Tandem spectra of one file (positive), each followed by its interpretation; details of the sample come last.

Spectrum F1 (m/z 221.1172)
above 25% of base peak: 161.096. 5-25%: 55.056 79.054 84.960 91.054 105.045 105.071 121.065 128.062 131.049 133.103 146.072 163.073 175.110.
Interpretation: Ion formula C13H17O3+; adduct and structure open. Observed at 795 s.
Peaks:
- 161.096 = C11H13O+ (C2H4O2 lost)
- 131.049 = C9H7O+ (C4H10O2 lost)
- 121.065 = C8H9O+
- 105.071 = C8H9+
- 91.054 = C7H7+
- 79.054 = C6H7+

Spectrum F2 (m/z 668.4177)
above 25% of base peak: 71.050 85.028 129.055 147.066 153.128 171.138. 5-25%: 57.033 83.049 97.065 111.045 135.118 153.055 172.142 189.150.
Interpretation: Ion formula C32H62NO13+; adduct and structure open. Observed at 971 s.
Peaks:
- 189.150 = C13H19N+•
- 171.138 = C10H19O2+
- 153.128 = C10H17O+
- 153.055 = C8H9O3+
- 147.066 = C6H11O4+
- 129.055 = C6H9O3+
- 97.065 = C6H9O+
- 85.028 = C4H5O2+
- 83.049 = C5H7O+
- 71.050 = C4H7O+
- 57.033 = C3H5O+

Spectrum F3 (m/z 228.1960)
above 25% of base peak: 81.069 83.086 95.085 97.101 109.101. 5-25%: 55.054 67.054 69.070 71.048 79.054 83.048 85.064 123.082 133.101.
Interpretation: Ion formula C13H26NO2+; adduct and structure open. Observed at 758 s.
Peaks:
- 133.101 = C10H13+ (C3H13NO2 lost)
- 109.101 = C8H13+
- 97.101 = C7H13+
- 95.085 = C7H11+
- 83.086 = C6H11+
- 83.048 = C5H7O+
- 81.069 = C6H9+
- 79.054 = C6H7+
- 69.070 = C5H9+
- 67.054 = C5H7+
- 55.054 = C4H7+

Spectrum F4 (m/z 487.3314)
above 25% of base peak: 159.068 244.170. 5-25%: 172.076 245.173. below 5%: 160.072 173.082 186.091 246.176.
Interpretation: Ion formula C32H43N2O2+; adduct and structure open. Likely class: Quinolines and derivatives. Observed at 787 s.
Peaks:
- 244.170 = C16H22NO+
- 172.076 = C11H10NO+
- 159.068 = C10H9NO+•

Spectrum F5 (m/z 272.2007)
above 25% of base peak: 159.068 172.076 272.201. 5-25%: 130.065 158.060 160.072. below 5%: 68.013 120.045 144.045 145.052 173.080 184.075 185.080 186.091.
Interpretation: [M+H]+, C18H25NO, c1ccc2[nH]c(CCCCCCCCC)cc(=O)c2c1, 2-Nonylquinolin-4(1h)-One [level 2]. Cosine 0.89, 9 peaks. Observed at 901 s.
Peaks:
- 272.201 = C18H26NO+ precursor
- 186.091 = C12H12NO+ from *CCCc1cc(=O)c2ccccc2[nH]1
- 172.076 = C11H10NO+ from *CCc1cc(=O)c2ccccc2[nH]1
- 159.068 = C10H9NO+•
- 158.060 = C10H8NO+ from *Cc1cc(=O)c2ccccc2[nH]1
- 130.065 = C9H8N+
- 120.045 = C7H6NO+
- 68.013 = C3H2NO+

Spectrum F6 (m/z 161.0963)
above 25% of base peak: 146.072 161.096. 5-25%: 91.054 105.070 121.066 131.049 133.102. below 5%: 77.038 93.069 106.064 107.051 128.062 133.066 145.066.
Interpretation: Ion formula C11H13O+; adduct and structure open. Observed at 796 s.
Peaks:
- 161.096 = C11H13O+ precursor
- 146.072 = C10H10O+•
- 145.066 = C10H9O+ (CH4 lost)
- 133.102 = C10H13+ (CO lost)
- 133.066 = C9H9O+ (C2H4 lost)
- 131.049 = C9H7O+ (C2H6 lost)
- 128.062 = C10H8+•
- 121.066 = C8H9O+ (C3H4 lost)
- 105.070 = C8H9+ (C3H4O lost)
- 93.069 = C7H9+ (C4H4O lost)
- 91.054 = C7H7+ (C4H6O lost)
- 77.038 = C6H5+ (C5H8O lost)
Candidates, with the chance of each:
- 2,8-dimethyl-3,4-dihydro-2H-chromen-4-ol, Cc1cccc2c1OC(C)CC2O as [M+H-H2O]+ (0.04)
- 2,6-dimethyl-2H-chromene, Cc1ccc2c(c1)C=CC(C)O2 as [M+H]+ (0.03)
- 2,7-dimethyl-2H-chromene, Cc1ccc2c(c1)OC(C)C=C2 as [M+H]+ (0.03)
- Cc1ccc2c(c1)C(O)C(C)CO2 as [M+H-H2O]+ (in silico) (0.03)
- something else (0.87)

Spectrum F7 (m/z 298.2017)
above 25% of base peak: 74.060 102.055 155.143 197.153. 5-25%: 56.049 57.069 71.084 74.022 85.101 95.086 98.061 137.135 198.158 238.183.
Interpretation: [M+H]+ of 3-oxo-C12 homoserine lactone (C16H27NO4); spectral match. C(CCCC)CCCCC(=O)CC(=O)NC1CCOC1=O. Observed at 866 s.
Peaks:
- 197.153 = C12H21O2+ from *C(=O)CC(=O)CCCCCCCCC
- 155.143 = C10H19O+ from *C(=O)CCCCCCCCC
- 102.055 = C4H8NO2+ from *NC1CCOC1=O
- 98.061 = C5H8NO+
- 95.086 = C7H11+
- 85.101 = C6H13+ from *CCCCCC
- 74.060 = C3H8NO+
- 57.069 = C4H9+ from *CCCC
- 56.049 = C3H6N+

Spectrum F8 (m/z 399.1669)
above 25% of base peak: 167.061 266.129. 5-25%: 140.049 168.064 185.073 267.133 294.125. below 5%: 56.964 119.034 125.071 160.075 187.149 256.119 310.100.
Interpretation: Ion C20H23N4O5+, likely [M+H]+ of C20H22N4O5; structure open. Observed at 730 s.
Peaks:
- 294.125 = C17H16N3O2+
- 266.129 = C16H16N3O+
- 187.149 = C14H19+
- 167.061 = C11H7N2+
- 140.049 = C10H6N+
- 125.071 = C6H9N2O+
Candidates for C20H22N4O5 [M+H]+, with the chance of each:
- CC(C)C(NC(=O)c1cc2c(cn1)[nH]c1ccccc12)C(=O)NC(CO)C(=O)O (in silico) (0.21)
- something else (0.79)

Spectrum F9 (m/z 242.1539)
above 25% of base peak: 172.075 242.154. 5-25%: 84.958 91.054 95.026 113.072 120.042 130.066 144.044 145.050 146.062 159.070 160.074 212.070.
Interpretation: Ion formula C16H20NO+; adduct and structure open. Likely class: Quinolines and derivatives. Observed at 732 s.
Peaks:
- 242.154 = C16H20NO+ precursor
- 172.075 = C11H10NO+ (C5H10 lost)
- 144.044 = C9H6NO+ (C7H14 lost)
- 130.066 = C9H8N+
- 91.054 = C7H7+

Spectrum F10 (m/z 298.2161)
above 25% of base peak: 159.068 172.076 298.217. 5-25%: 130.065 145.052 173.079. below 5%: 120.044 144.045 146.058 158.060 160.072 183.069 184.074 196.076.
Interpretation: Ion C20H28NO+, likely [M+H]+ of C20H27NO; structure open. Observed at 946 s.
Peaks:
- 298.217 = C20H28NO+ precursor
- 172.076 = C11H10NO+
- 159.068 = C10H9NO+•
- 158.060 = C10H8NO+
- 145.052 = C9H7NO+•
- 144.045 = C9H6NO+
- 130.065 = C9H8N+
- 120.044 = C7H6NO+
Candidates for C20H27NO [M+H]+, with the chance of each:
- 2-[(Z)-undec-4-enyl]-1H-quinolin-4-one, CCCCCCC=CCCCc1cc(=O)c2ccccc2[nH]1 (0.22)
- something else (0.78)

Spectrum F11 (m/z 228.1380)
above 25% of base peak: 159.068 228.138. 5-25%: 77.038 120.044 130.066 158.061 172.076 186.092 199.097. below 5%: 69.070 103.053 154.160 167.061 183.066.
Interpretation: Ion formula C15H18NO+; adduct and structure open. Observed at 684 s.
Peaks:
- 228.138 = C15H18NO+ precursor
- 186.092 = C12H12NO+ (C3H6 lost)
- 172.076 = C11H10NO+ (C4H8 lost)
- 159.068 = C10H9NO+•
- 158.061 = C10H8NO+ (C5H10 lost)
- 130.066 = C9H8N+ (C6H10O lost)
- 120.044 = C7H6NO+
- 103.053 = C8H7+
- 77.038 = C6H5+
- 69.070 = C5H9+
Candidates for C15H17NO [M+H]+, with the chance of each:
- 2-[(E)-3-methylpent-2-enyl]-1H-quinolin-4-one, CCC(C)=CCc1cc(=O)c2ccccc2[nH]1 (0.14)
- 2,2-dimethyl-1,3,4,10-tetrahydroacridin-9-one, CC1(C)CCc2[nH]c3ccccc3c(=O)c2C1 (0.11)
- 3,3-dimethyl-1,2,4,10-tetrahydroacridin-9-one, CC1(C)CCc2c([nH]c3ccccc3c2=O)C1 (0.07)
- something else (0.68)

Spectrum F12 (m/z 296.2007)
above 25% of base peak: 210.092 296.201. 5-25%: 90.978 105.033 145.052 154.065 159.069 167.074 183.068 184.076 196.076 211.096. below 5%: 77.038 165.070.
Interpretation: Precursor ion composition C20H26NO+; no structure assigned. Observed at 972 s.
Peaks:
- 296.201 = C20H26NO+ precursor
- 210.092 = C14H12NO+ (C6H14 lost)
- 196.076 = C13H10NO+
- 184.076 = C12H10NO+
- 183.068 = C12H9NO+•
- 167.074 = C12H9N+•
- 165.070 = C13H9+
- 159.069 = C10H9NO+•
- 154.065 = C11H8N+
- 145.052 = C9H7NO+•
- 105.033 = C7H5O+
- 77.038 = C6H5+

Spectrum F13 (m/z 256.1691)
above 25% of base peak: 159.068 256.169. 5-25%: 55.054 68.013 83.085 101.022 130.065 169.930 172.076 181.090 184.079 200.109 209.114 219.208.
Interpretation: Ion formula C17H22NO+; adduct and structure open. Likely class: Quinolines and derivatives. Observed at 776 s.
Peaks:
- 256.169 = C17H22NO+ precursor
- 172.076 = C11H10NO+ (C6H12 lost)
- 159.068 = C10H9NO+•
- 130.065 = C9H8N+
- 83.085 = C6H11+
- 68.013 = C3H2NO+
- 55.054 = C4H7+

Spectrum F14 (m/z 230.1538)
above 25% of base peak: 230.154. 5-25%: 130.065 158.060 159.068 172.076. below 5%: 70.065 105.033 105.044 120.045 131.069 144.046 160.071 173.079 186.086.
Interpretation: Ion C15H20NO+, likely [M+H]+ of C15H19NO; structure open. Likely class: Quinolines and derivatives. Observed at 716 s.
Peaks:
- 230.154 = C15H20NO+ precursor
- 172.076 = C11H10NO+ (C4H10 lost)
- 159.068 = C10H9NO+•
- 158.060 = C10H8NO+ (C5H12 lost)
- 130.065 = C9H8N+
- 120.045 = C7H6NO+
- 105.033 = C7H5O+
Candidates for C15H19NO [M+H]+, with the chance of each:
- 2-hexyl-1H-quinolin-4-one, CCCCCCc1cc(=O)c2ccccc2[nH]1 (in silico) (0.19)
- 2-(2,3-dimethylbutyl)quinoline-4-one, CC(C)C(C)Cc1cc(=O)c2ccccc2[nH]1 (0.05)
- 2-(4-methylpentan-2-yl)-1H-quinolin-4-one, CC(C)CC(C)c1cc(=O)c2ccccc2[nH]1 (0.04)
- something else (0.72)

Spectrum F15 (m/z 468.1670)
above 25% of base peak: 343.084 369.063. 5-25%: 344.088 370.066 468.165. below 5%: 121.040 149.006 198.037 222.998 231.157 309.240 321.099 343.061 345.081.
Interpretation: Ion C21H27N5NaO4S+, likely [M+Na]+ of C21H27N5O4S; structure open. Likely class: Benzene and substituted derivatives. Observed at 742 s.
Peaks:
- 468.165 = C21H27N5NaO4S+ precursor
- 369.063 = C15H14N4NaO4S+ (C6H13N lost)
- 343.084 = C14H16N4NaO3S+

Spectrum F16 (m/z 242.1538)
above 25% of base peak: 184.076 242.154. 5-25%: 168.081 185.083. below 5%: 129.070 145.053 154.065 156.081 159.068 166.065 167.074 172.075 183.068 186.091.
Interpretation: The ion is best explained as C16H20NO+. Observed at 782 s.
Peaks:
- 242.154 = C16H20NO+ precursor
- 186.091 = C12H12NO+ (C4H8 lost)
- 185.083 = C12H11NO+•
- 184.076 = C12H10NO+ (C4H10 lost)
- 172.075 = C11H10NO+ (C5H10 lost)
- 168.081 = C12H10N+ (C4H10O lost)
- 167.074 = C12H9N+•
- 159.068 = C10H9NO+•
- 156.081 = C11H10N+ (C5H10O lost)
- 154.065 = C11H8N+ (C5H12O lost)
- 129.070 = C10H9+

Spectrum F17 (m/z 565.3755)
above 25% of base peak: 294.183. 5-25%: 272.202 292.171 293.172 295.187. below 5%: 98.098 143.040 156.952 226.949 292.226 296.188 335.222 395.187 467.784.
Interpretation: Ion formula C36H50N2NaO2+; adduct and structure open. Observed at 901 s.
Peaks:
- 294.183 = C18H25NNaO+
- 292.171 = C20H22NO+

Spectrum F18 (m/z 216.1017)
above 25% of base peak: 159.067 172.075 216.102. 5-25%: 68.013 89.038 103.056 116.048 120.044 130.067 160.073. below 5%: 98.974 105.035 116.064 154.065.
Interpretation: Ion C13H14NO2+, likely [M+H]+ of C13H13NO2; structure open. Likely class: Quinolines and derivatives. Observed at 938 s.
Peaks:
- 216.102 = C13H14NO2+ precursor
- 172.075 = C11H10NO+ (C2H4O lost)
- 159.067 = C10H9NO+•
- 154.065 = C11H8N+ (C2H6O2 lost)
- 120.044 = C7H6NO+ (C6H8O lost)
- 105.035 = C7H5O+
- 89.038 = C7H5+
- 68.013 = C3H2NO+
Candidates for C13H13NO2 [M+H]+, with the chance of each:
- CC(=O)CCc1cc(=O)c2ccccc2[nH]1 (in silico) (0.14)
- O=CCCCc1cc(=O)c2ccccc2[nH]1 (in silico) (0.03)
- something else (0.83)

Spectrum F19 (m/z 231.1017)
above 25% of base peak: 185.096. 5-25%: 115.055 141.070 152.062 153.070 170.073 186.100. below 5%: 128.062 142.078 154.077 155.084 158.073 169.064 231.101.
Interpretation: Ion C14H15O3+, likely [M+H]+ of C14H14O3; structure open. Likely class: Naphthalenes. Observed at 755 s.
Peaks:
- 231.101 = C14H15O3+ precursor
- 185.096 = C13H13O+ (CH2O2 lost)
- 153.070 = C12H9+ (C2H6O3 lost)
- 141.070 = C11H9+ (C3H6O3 lost)
- 115.055 = C9H7+

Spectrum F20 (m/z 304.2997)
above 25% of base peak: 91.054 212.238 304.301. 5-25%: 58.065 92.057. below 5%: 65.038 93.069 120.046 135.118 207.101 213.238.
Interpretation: Ion formula C21H38N+; adduct and structure open. Likely class: Benzene and substituted derivatives. Observed at 918 s.
Peaks:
- 304.301 = C21H38N+ precursor
- 212.238 = C14H30N+ (C7H8 lost)
- 91.054 = C7H7+
- 58.065 = C3H8N+

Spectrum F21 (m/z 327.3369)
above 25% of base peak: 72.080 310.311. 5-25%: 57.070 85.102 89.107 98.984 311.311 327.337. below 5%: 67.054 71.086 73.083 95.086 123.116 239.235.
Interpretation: Level 3: C20H42N2O | [M+H]+ | palmitoylputrescine or isomer | CCCCCCCCCCCCCCCC(=O)NCCCCN Chain isomers are possible. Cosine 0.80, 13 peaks. Observed at 929 s.
Peaks:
- 327.337 = C20H43N2O+ precursor
- 310.311 = C20H40NO+ (NH3 lost)
- 123.116 = C9H15+
- 95.086 = C7H11+
- 89.107 = C4H13N2+
- 85.102 = C6H13+
- 72.080 = C4H10N+
- 71.086 = C5H11+
- 67.054 = C5H7+
- 57.070 = C4H9+

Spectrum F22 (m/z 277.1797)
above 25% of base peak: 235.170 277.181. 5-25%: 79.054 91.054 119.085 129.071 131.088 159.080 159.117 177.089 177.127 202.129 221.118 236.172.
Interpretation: Ion formula C17H25O3+; adduct and structure open. Observed at 795 s.
Peaks:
- 277.181 = C17H25O3+ precursor
- 235.170 = C15H23O2+ (C2H2O lost)
- 221.118 = C13H17O3+ (C4H8 lost)
- 177.127 = C12H17O+
- 159.117 = C12H15+
- 159.080 = C11H11O+
- 119.085 = C9H11+
- 91.054 = C7H7+
- 79.054 = C6H7+

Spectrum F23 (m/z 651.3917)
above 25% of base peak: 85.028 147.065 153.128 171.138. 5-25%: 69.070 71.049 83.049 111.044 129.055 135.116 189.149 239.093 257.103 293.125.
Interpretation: Ion formula C32H59O13+; adduct and structure open. Observed at 970 s.
Peaks:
- 257.103 = C12H17O6+
- 189.149 = C10H21O3+
- 171.138 = C10H19O2+
- 153.128 = C10H17O+
- 147.065 = C6H11O4+
- 135.116 = C10H15+
- 129.055 = C6H9O3+
- 111.044 = C6H7O2+
- 85.028 = C4H5O2+
- 83.049 = C5H7O+
- 71.049 = C4H7O+
- 69.070 = C5H9+

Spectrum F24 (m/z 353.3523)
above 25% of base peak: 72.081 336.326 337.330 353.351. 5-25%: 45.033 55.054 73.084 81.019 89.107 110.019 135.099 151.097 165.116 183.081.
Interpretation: Ion C22H45N2O+, likely [M+H]+ of C22H44N2O; structure open. Observed at 949 s.
Peaks:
- 353.351 = C22H45N2O+ precursor
- 336.326 = C22H42NO+ (NH3 lost)
- 89.107 = C4H13N2+
- 72.081 = C4H10N+
- 55.054 = C4H7+
- 45.033 = C2H5O+

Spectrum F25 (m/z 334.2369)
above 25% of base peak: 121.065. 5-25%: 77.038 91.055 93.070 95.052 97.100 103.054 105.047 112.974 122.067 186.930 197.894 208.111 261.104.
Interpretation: Ion formula C20H32NO3+; adduct and structure open. Observed at 909 s.
Peaks:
- 121.065 = C8H9O+
- 103.054 = C8H7+
- 93.070 = C7H9+
- 91.055 = C7H7+
- 77.038 = C6H5+

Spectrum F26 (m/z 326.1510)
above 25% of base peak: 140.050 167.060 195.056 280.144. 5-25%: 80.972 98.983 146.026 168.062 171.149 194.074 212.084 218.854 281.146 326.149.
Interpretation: Ion C18H20N3O3+, likely [M+H]+ of C18H19N3O3; structure open. Observed at 866 s.
Peaks:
- 326.149 = C18H20N3O3+ precursor
- 280.144 = C17H18N3O+ (CH2O2 lost)
- 195.056 = C12H7N2O+
- 167.060 = C11H7N2+
- 140.050 = C10H6N+
Candidates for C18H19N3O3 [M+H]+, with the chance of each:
- CC(C)CC(NC(=O)c1cc2c(cn1)[nH]c1ccccc12)C(=O)O (0.05)
- CCC(C)C(NC(=O)c1cc2c(cn1)[nH]c1ccccc12)C(=O)O (0.05)
- something else (0.90)

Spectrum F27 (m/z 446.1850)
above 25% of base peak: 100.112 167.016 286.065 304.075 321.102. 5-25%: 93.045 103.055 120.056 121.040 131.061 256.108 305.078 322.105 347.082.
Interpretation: Ion C21H28N5O4S+, likely [M+H]+ of C21H27N5O4S; structure open. Likely class: Benzene and substituted derivatives. Observed at 741 s.
Peaks:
- 347.082 = C15H15N4O4S+ (C6H13N lost)
- 321.102 = C14H17N4O3S+
- 304.075 = C14H14N3O3S+
- 286.065 = C14H12N3O2S+
- 167.016 = C8H7O2S+
- 131.061 = C8H7N2+
- 121.040 = C6H5N2O+
- 120.056 = C6H6N3+
- 103.055 = C8H7+
- 100.112 = C6H14N+
- 93.045 = C5H5N2+

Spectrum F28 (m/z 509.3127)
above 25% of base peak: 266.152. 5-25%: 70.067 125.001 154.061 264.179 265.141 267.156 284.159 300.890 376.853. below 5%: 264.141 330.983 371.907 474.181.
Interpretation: Ion formula C32H42N2NaO2+; adduct and structure open. This ion alone may not settle the call. Observed at 786 s.
Peaks:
- 266.152 = C16H21NNaO+

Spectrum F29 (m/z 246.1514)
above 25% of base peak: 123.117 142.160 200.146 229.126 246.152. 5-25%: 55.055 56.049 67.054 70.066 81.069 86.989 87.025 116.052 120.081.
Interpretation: Ion formula C12H24NO2S+; adduct and structure open. Likely class: Carboxylic acids and derivatives. Observed at 715 s.
Peaks:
- 246.152 = C12H24NO2S+ precursor
- 229.126 = C12H21O2S+ (NH3 lost)
- 200.146 = C11H22NS+ (CH2O2 lost)
- 142.160 = C9H20N+
- 123.117 = C9H15+
- 120.081 = C8H10N+
- 116.052 = C5H10NS+
- 70.066 = C4H8N+
- 67.054 = C5H7+
- 56.049 = C3H6N+
- 55.055 = C4H7+

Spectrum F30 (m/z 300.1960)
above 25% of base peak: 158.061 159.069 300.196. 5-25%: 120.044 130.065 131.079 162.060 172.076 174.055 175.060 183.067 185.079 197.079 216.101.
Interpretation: Ion formula C19H26NO2+; adduct and structure open. Observed at 886 s.
Peaks:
- 300.196 = C19H26NO2+ precursor
- 216.101 = C13H14NO2+ (C6H12 lost)
- 183.067 = C12H9NO+•
- 174.055 = C10H8NO2+
- 172.076 = C11H10NO+
- 159.069 = C10H9NO+•
- 158.061 = C10H8NO+
- 130.065 = C9H8N+
- 120.044 = C7H6NO+

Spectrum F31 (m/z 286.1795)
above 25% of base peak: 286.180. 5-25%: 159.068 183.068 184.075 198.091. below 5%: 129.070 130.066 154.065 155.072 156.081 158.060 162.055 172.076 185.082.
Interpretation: [M+H]+ of C18H23NO2; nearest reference CCCCCC=CCc1c(C)c(O)c2ccccc2[n+]1[O-], or a close isomer. Observed at 868 s.
Peaks:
- 286.180 = C18H24NO2+ precursor
- 198.091 = C13H12NO+ (C5H12O lost)
- 184.075 = C12H10NO+
- 183.068 = C12H9NO+•
- 172.076 = C11H10NO+
- 162.055 = C9H8NO2+
- 159.068 = C10H9NO+•
- 158.060 = C10H8NO+
- 156.081 = C11H10N+
- 130.066 = C9H8N+

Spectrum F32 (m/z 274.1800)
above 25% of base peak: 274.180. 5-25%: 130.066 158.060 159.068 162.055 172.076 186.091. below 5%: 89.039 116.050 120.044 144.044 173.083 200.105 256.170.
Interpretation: Ion C17H24NO2+, likely [M+H]+ of C17H23NO2; structure open. Likely class: Quinolines and derivatives. Observed at 837 s.
Peaks:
- 274.180 = C17H24NO2+ precursor
- 256.170 = C17H22NO+ (H2O lost)
- 186.091 = C12H12NO+ (C5H12O lost)
- 173.083 = C11H11NO+•
- 172.076 = C11H10NO+
- 162.055 = C9H8NO2+
- 159.068 = C10H9NO+•
- 158.060 = C10H8NO+
- 144.044 = C9H6NO+
- 130.066 = C9H8N+
- 120.044 = C7H6NO+
- 116.050 = C8H6N+
- 89.039 = C7H5+
Candidates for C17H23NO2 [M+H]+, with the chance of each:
- 2-n-octyl-4-hydroxyquinoline N-oxide, CCCCCCCCc1cc(O)c2ccccc2[n+]1[O-] (0.23)
- 2-heptyl-1-methoxy-4(1H)-quinolinone, CCCCCCCc1cc(=O)c2ccccc2n1OC (0.03)
- something else (0.74)

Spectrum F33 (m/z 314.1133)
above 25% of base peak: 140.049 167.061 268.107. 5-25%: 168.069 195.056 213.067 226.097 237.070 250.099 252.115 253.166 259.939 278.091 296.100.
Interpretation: Ion C16H16N3O4+, likely [M+H]+ of C16H15N3O4; structure open. Observed at 687 s.
Peaks:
- 268.107 = C15H14N3O2+ (CH2O2 lost)
- 250.099 = C15H12N3O+ (CH2O2 + H2O lost)
- 226.097 = C13H12N3O+ (C3H4O3 lost)
- 213.067 = C12H9N2O2+
- 195.056 = C12H7N2O+
- 167.061 = C11H7N2+
- 140.049 = C10H6N+
Candidates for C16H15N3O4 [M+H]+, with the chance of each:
- CC(O)C(NC(=O)c1cc2c(cn1)[nH]c1ccccc12)C(=O)O (0.52)
- something else (0.48)

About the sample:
Species: Pseudomonas aeruginosa
Instrument: timsTOF Pro
Study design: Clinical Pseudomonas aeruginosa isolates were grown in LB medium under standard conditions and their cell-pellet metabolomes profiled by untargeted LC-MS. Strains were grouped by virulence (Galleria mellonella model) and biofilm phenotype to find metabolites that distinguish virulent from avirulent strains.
Sample: extract: methanol; strain: isolate ZG8038581181; medium: LB medium; method: reversed-phase C18 LC-MS, ESI positive, timsTOF Pro; time: grown to OD600 about 2; material: bacterial cell pellet
Data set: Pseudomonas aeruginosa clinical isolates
